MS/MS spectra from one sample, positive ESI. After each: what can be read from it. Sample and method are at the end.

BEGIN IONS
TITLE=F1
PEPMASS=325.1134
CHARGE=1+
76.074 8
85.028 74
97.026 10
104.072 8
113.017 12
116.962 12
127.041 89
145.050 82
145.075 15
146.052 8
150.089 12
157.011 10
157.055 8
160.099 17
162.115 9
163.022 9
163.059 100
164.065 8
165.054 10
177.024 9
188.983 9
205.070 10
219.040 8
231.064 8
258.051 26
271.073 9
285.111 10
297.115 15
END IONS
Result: Ion formula C12H21O10+; adduct and structure open. It comes off at 0.3 min.
Peak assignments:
297.115 C11H21O9+ loss of CO
205.070 C8H13O6+
165.054 C9H9O3+
163.059 C6H11O5+
163.022 C5H7O6+
145.050 C6H9O4+
85.028 C4H5O2+

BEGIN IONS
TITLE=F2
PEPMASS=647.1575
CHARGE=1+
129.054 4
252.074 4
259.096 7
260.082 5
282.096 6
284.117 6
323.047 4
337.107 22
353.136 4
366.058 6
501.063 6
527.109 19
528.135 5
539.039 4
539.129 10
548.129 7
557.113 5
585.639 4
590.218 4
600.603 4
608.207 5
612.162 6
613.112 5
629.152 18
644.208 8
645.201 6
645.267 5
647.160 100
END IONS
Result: Ion formula C28H32NaO16+; adduct and structure open. It comes off at 2.0 min.
Peak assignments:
647.160 C28H32NaO16+ (precursor)
629.152 C28H30NaO15+ loss of H2O
501.063 C21H18NaO13+
259.096 C15H15O4+
129.054 C6H9O3+

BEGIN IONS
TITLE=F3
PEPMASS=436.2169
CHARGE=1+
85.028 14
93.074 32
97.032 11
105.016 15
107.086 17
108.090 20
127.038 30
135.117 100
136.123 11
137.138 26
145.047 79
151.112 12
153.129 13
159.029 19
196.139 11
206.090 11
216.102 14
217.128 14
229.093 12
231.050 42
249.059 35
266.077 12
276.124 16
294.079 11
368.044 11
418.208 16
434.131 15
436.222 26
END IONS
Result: Ion formula C19H34NO10+; adduct and structure open. It comes off at 2.6 min.
Peak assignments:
436.222 C19H34NO10+ (precursor)
418.208 C19H32NO9+ loss of H2O
294.079 C10H16NO9+
249.059 C9H13O8+
231.050 C9H11O7+
229.093 C7H17O8+
216.102 C13H14NO2+
159.029 C6H7O5+
151.112 C10H15O+
135.117 C10H15+
127.038 C6H7O3+
107.086 C8H11+
85.028 C4H5O2+
Possible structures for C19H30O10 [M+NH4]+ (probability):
CC(C)C1=C(OC2OC(COC(=O)CC(=O)O)C(O)C(O)C2O)CC(C)(O)CC1 10%
CC(C)C1=CC(OC2OC(COC(=O)CC(=O)O)C(O)C(O)C2O)C(C)(O)CC1 6%
not listed 84%

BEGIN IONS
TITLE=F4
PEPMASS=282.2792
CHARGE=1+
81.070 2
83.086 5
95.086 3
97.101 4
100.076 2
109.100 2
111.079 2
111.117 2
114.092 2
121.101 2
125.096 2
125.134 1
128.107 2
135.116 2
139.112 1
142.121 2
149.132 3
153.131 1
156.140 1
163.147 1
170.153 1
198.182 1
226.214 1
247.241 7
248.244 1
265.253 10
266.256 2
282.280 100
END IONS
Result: Ion formula C18H36NO+; adduct and structure open. Likely class: Fatty Acyls. Possibly formed in the source. It comes off at 9.4 min.
Peak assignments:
282.280 C18H36NO+ (precursor)
265.253 C18H33O+ loss of NH3
247.241 C18H31+ loss of H2O + NH3
170.153 C10H20NO+
149.132 C11H17+
142.121 C8H16NO+
139.112 C9H15O+
135.116 C10H15+
128.107 C7H14NO+
125.096 C8H13O+
121.101 C9H13+
114.092 C6H12NO+
111.117 C8H15+
111.079 C7H11O+
109.100 C8H13+
100.076 C5H10NO+
97.101 C7H13+
95.086 C7H11+
83.086 C6H11+
81.070 C6H9+

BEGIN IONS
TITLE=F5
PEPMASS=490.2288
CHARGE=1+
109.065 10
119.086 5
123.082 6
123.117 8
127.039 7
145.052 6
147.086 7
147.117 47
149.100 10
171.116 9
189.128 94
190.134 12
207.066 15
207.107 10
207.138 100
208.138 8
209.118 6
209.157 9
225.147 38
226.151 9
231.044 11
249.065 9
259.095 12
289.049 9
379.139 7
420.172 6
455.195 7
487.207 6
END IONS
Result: Ion C22H36NO11+, likely [M+NH4]+ of C22H32O11; structure open. It comes off at 2.2 min.
Peak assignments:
379.139 C19H23O8+
259.095 C15H15O4+
225.147 C13H21O3+
209.118 C12H17O3+
207.138 C13H19O2+
207.066 C11H11O4+
189.128 C13H17O+
171.116 C13H15+
147.117 C11H15+
127.039 C6H7O3+
123.117 C9H15+
119.086 C9H11+
109.065 C7H9O+

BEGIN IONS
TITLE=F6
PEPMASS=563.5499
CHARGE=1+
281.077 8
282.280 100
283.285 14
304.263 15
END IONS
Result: Ion formula C36H71N2O2+; adduct and structure open. It comes off at 9.4 min.
Peak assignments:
304.263 C20H34NO+
282.280 C18H36NO+

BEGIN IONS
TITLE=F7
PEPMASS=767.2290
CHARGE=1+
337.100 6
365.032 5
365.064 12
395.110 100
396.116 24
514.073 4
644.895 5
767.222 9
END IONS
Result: Ion formula C40H40NaO14+; adduct and structure open. It comes off at 5.7 min.

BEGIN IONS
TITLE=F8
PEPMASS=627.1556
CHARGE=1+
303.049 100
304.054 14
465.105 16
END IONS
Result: [M+H]+ of C27H30O17: Quercetin 3-O-sophoroside, O=c1c(OC2OC(CO)C(O)C(O)C2OC2OC(CO)C(O)C(O)C2O)c(-c2ccc(O)c(O)c2)oc2cc(O)cc(O)c12, or an isomer much like it. Likely class: Flavonoids. It comes off at 2.0 min.
Peak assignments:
465.105 C21H21O12+
303.049 C15H11O7+
Possible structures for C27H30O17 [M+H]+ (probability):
q-Gal-glu, O=c1c(OC2OC(CO)C(O)C(O)C2O)c(-c2ccc(O)c(O)c2)oc2cc(OC3OC(CO)C(O)C(O)C3O)cc(O)c12 24%
Quercetin 3-gentiobioside, O=c1c(OC2OC(COC3OC(CO)C(O)C(O)C3O)C(O)C(O)C2O)c(-c2ccc(O)c(O)c2)oc2cc(O)cc(O)c12 7%
Quercetin 3-O-sophoroside, O=c1c(OC2OC(CO)C(O)C(O)C2OC2OC(CO)C(O)C(O)C2O)c(-c2ccc(O)c(O)c2)oc2cc(O)cc(O)c12 7%
Quercetin-3,4'-O-di-beta-glucoside, O=c1c(OC2OC(CO)C(O)C(O)C2O)c(-c2ccc(OC3OC(CO)C(O)C(O)C3O)c(O)c2)oc2cc(O)cc(O)c12 4%
Quercetin 3-beta-laminaribioside, O=c1c(OC2OC(CO)C(O)C(OC3OC(CO)C(O)C(O)C3O)C2O)c(-c2ccc(O)c(O)c2)oc2cc(O)cc(O)c12 4%
not listed 54%

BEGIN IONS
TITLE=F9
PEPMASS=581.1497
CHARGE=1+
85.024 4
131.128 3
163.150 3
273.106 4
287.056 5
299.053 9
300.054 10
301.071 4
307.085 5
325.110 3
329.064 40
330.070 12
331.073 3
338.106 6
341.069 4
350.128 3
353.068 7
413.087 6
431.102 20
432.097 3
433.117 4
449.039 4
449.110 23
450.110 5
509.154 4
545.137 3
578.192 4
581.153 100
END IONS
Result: Ion formula C26H29O15+; adduct and structure open. It comes off at 2.1 min.
Peak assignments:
581.153 C26H29O15+ (precursor)
449.110 C21H21O11+
431.102 C14H23O15+
413.087 C21H17O9+
353.068 C19H13O7+
341.069 C11H17O12+
329.064 C17H13O7+
325.110 C12H21O10+
307.085 C8H19O12+
301.071 C16H13O6+
299.053 C16H11O6+
287.056 C15H11O6+

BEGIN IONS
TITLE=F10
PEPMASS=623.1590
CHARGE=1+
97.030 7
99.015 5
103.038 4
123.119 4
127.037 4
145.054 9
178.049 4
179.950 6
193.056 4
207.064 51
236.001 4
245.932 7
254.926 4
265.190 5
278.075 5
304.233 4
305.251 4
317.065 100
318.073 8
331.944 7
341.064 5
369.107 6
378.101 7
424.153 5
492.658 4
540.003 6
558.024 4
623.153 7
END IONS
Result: Ion formula C28H31O16+; adduct and structure open. It comes off at 3.0 min.
Peak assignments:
623.153 C28H31O16+ (precursor)
341.064 C18H13O7+
317.065 C16H13O7+
207.064 C11H11O4+
103.038 C4H7O3+

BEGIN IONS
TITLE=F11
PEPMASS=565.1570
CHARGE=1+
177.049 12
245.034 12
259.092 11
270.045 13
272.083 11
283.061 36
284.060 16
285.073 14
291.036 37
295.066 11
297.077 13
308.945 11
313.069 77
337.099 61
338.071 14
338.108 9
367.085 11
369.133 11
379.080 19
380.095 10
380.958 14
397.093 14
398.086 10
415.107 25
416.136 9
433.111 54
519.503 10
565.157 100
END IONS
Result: Ion C26H29O14+, likely [M+H]+ of C26H28O14; structure open. It comes off at 1.8 min.
Peak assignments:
565.157 C26H29O14+ (precursor)
433.111 C21H21O10+
415.107 C14H23O14+
397.093 C21H17O8+
369.133 C21H21O6+
367.085 C13H19O12+
313.069 C17H13O6+
297.077 C17H13O5+
295.066 C10H15O10+
291.036 C10H11O10+
285.073 C16H13O5+
283.061 C16H11O5+

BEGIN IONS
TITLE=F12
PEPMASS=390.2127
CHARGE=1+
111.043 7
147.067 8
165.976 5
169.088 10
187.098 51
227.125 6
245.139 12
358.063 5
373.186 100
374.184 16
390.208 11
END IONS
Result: Ion formula C18H32NO8+; adduct and structure open. It comes off at 5.2 min.
Peak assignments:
390.208 C18H32NO8+ (precursor)
374.184 C17H28NO8+ loss of CH4
373.186 C18H29O8+ loss of NH3
245.139 C12H21O5+
187.098 C9H15O4+
111.043 C6H7O2+

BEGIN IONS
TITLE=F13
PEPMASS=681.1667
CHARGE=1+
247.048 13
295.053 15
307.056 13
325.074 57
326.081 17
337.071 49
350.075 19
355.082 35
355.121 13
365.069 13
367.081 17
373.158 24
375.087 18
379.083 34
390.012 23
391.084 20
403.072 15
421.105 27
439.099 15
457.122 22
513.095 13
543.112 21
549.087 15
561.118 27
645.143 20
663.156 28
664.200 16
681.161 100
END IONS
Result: Ion C30H33O18+, likely [M+H]+ of C30H32O18; structure open. It comes off at 2.1 min.
Peak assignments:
681.161 C30H33O18+ (precursor)
663.156 C30H31O17+ loss of H2O
645.143 C30H29O16+ loss of 2 H2O
561.118 C26H25O14+
549.087 C24H21O15+
543.112 C26H23O13+
457.122 C16H25O15+
439.099 C23H19O9+
421.105 C27H17O5+
403.072 C12H19O15+
379.083 C21H15O7+
375.087 C22H15O6+
367.081 C20H15O7+
365.069 C13H17O12+
355.121 C13H23O11+
355.082 C19H15O7+
337.071 C19H13O6+
325.074 C11H17O11+
Possible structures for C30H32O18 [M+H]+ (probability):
O=C(O)CC(=O)OCC1OC(c2c(O)c(C3OC(CO)C(O)C(O)C3O)c3oc(-c4ccc(O)cc4)cc(=O)c3c2O)C(O)C(O)C1O (in silico) 7%
O=C(O)CC(=O)OCC1OC(c2c(O)c(C3OC(CO)C(O)C(O)C3O)c(O)c3c(=O)cc(-c4ccc(O)cc4)oc23)C(O)C(O)C1O (in silico) 5%
O=C(O)CC(=O)OC1C(CO)OC(c2c(O)c(C3OC(CO)C(O)C(O)C3O)c3oc(-c4ccc(O)cc4)cc(=O)c3c2O)C(O)C1O 5%
not listed 83%

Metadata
Organism or sample type: Citrus sinensis
Instrument: maXis 4G
Preparation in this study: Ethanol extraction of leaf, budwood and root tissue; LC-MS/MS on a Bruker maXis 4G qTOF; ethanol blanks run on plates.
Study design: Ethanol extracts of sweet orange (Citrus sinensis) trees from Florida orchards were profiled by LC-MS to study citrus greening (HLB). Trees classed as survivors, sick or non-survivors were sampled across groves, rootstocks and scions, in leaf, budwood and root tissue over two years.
Extract: ethanol
Strain: Valencia scion
Setting: orchard grove
Disease rating: 2.5
Material: Leaf
Genotype: rootstock Swingle
Dataset: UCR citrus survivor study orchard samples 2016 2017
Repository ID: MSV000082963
